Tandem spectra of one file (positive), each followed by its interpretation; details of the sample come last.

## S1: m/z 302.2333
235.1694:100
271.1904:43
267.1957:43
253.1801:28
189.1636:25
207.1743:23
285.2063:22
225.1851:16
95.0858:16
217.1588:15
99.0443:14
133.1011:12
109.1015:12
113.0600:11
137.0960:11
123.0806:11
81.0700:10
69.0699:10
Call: The ion is C16H32NO4+. Estimated probability 1.00. Retention time: 9.0 min.
Peaks:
- 285.2063 C16H29O4+ (loss of NH3)
- 271.1904 C15H27O4+ (loss of CH5N)
- 267.1957 C16H27O3+ (loss of H2O + NH3)
- 253.1801 C15H25O3+ (loss of CH7NO)
- 235.1694 C15H23O2+ (loss of CH9NO2)
- 225.1851 C14H25O2+ (loss of C2H7NO2)
- 217.1588 C15H21O+ (loss of CH11NO3)
- 207.1743 C14H23O+ (loss of C2H9NO3)
- 189.1636 C14H21+
- 137.0960 C9H13O+
- 133.1011 C10H13+
- 113.0600 C6H9O2+
- 109.1015 C8H13+
- 99.0443 C5H7O2+
- 95.0858 C7H11+
- 81.0700 C6H9+
- 69.0699 C5H9+

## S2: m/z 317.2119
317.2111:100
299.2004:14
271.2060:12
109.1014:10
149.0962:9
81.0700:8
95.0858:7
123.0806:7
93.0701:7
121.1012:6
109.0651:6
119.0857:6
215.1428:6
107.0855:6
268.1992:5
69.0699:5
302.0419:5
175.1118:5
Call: The ion is C20H29O3+. Estimated probability 1.00. Retention time: 9.1 min.
Peaks:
- 317.2111 C20H29O3+ (precursor)
- 299.2004 C20H27O2+ (loss of H2O)
- 271.2060 C19H27O+ (loss of CH2O2)
- 215.1428 C15H19O+
- 175.1118 C12H15O+
- 149.0962 C10H13O+
- 119.0857 C9H11+
- 109.1014 C8H13+
- 109.0651 C7H9O+
- 107.0855 C8H11+
- 95.0858 C7H11+
- 93.0701 C7H9+
- 81.0700 C6H9+
- 69.0699 C5H9+

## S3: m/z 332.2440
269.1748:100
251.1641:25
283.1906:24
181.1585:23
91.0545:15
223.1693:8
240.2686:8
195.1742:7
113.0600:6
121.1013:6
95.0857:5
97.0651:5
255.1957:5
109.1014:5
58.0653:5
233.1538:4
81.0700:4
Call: The ion is C17H34NO5+. Estimated probability 1.00. Retention time: 9.0 min.
Peaks:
- 283.1906 C16H27O4+ (loss of CH7NO)
- 269.1748 C15H25O4+ (loss of C2H9NO)
- 255.1957 C15H27O3+ (loss of C2H7NO2)
- 251.1641 C15H23O3+ (loss of C2H11NO2)
- 233.1538 C15H21O2+ (loss of C2H13NO3)
- 223.1693 C14H23O2+
- 195.1742 C13H23O+
- 181.1585 C12H21O+
- 113.0600 C6H9O2+
- 109.1014 C8H13+
- 97.0651 C6H9O+
- 95.0857 C7H11+
- 91.0545 C7H7+
- 81.0700 C6H9+

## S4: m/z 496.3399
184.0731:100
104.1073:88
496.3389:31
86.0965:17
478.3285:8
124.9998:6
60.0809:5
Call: Lipid: LPC 16:0 (C24H50NO7P, [M+H]+). Retention time: 9.1 min.
Peaks:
- 496.3389 C24H51NO7P+ (precursor)
- 478.3285 C24H49NO6P+ (loss of H2O)
- 184.0731 C5H15NO4P+
- 124.9998 C2H6O4P+
- 104.1073 C5H14NO+
- 86.0965 C5H12N+
- 60.0809 C3H10N+

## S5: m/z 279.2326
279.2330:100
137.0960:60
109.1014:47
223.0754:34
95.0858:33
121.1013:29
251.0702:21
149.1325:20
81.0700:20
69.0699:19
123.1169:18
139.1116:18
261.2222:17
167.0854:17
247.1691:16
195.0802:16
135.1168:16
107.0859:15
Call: The ion is C18H31O2+. Estimated probability 1.00. Retention time: 9.1 min.
Peaks:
- 279.2330 C18H31O2+ (precursor)
- 261.2222 C18H29O+ (loss of H2O)
- 149.1325 C11H17+
- 139.1116 C9H15O+
- 137.0960 C9H13O+
- 135.1168 C10H15+
- 123.1169 C9H15+
- 109.1014 C8H13+
- 107.0859 C8H11+
- 95.0858 C7H11+
- 81.0700 C6H9+
- 69.0699 C5H9+

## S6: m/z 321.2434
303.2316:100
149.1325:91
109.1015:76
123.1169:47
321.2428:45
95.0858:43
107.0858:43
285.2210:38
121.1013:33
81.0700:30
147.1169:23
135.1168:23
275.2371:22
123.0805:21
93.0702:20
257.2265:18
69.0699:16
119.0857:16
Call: Ion C20H33O3+, likely [M+H]+ of C20H32O3; structure open. Class: Prenol lipids. Estimated probability 0.83. Retention time: 9.1 min.
Peaks:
- 321.2428 C20H33O3+ (precursor)
- 303.2316 C20H31O2+ (loss of H2O)
- 285.2210 C20H29O+ (loss of 2 H2O)
- 275.2371 C19H31O+ (loss of CH2O2)
- 257.2265 C19H29+ (loss of CH2O2 + H2O)
- 149.1325 C11H17+
- 147.1169 C11H15+
- 135.1168 C10H15+
- 123.1169 C9H15+
- 119.0857 C9H11+
- 109.1015 C8H13+
- 107.0858 C8H11+
- 95.0858 C7H11+
- 93.0702 C7H9+
- 81.0700 C6H9+
- 69.0699 C5H9+

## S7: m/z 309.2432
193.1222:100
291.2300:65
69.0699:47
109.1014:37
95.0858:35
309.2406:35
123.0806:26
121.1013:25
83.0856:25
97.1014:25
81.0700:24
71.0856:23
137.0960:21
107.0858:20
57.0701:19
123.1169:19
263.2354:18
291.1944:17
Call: The ion is C19H33O3+. Estimated probability 1.00. Retention time: 9.0 min.
Peaks:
- 309.2406 C19H33O3+ (precursor)
- 193.1222 C12H17O2+
- 137.0960 C9H13O+
- 123.1169 C9H15+
- 109.1014 C8H13+
- 107.0858 C8H11+
- 97.1014 C7H13+
- 95.0858 C7H11+
- 83.0856 C6H11+
- 81.0700 C6H9+
- 71.0856 C5H11+
- 69.0699 C5H9+
- 57.0701 C4H9+

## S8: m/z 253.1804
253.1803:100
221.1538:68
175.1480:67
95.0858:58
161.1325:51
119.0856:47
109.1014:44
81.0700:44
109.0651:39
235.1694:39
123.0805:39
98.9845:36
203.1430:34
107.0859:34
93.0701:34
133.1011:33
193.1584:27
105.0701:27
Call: The ion is C15H25O3+. Estimated probability 1.00. Retention time: 9.1 min.
Peaks:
- 253.1803 C15H25O3+ (precursor)
- 235.1694 C15H23O2+ (loss of H2O)
- 221.1538 C14H21O2+ (loss of CH4O)
- 203.1430 C14H19O+ (loss of CH6O2)
- 193.1584 C13H21O+ (loss of C2H4O2)
- 175.1480 C13H19+ (loss of C2H6O3)
- 161.1325 C12H17+ (loss of C3H8O3)
- 133.1011 C10H13+
- 119.0856 C9H11+
- 109.1014 C8H13+
- 109.0651 C7H9O+
- 107.0859 C8H11+
- 105.0701 C8H9+
- 95.0858 C7H11+
- 93.0701 C7H9+
- 81.0700 C6H9+

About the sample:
Source given for the study: environmental samples
Acquired on: Q Exactive
Preparation in this study: Seawater (200 L) filtered, acidified, solid phase extracted (PPL), eluted; analysed by LC-MS/MS in positive mode, data-dependent acquisition, Q Exactive.
Study design: An inter-laboratory comparison of LC-MS/MS analysis of a surface dissolved organic matter (DOM) sample from a pier seawater collection, extracted by solid phase extraction. The runs compare different sample amounts or elution preparations of the same DOM extract.
Extract: solid phase extraction (PPL)
Setting: pier surface seawater
Material: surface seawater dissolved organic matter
Method: positive mode, MS2 DDA, Q Exactive
Title: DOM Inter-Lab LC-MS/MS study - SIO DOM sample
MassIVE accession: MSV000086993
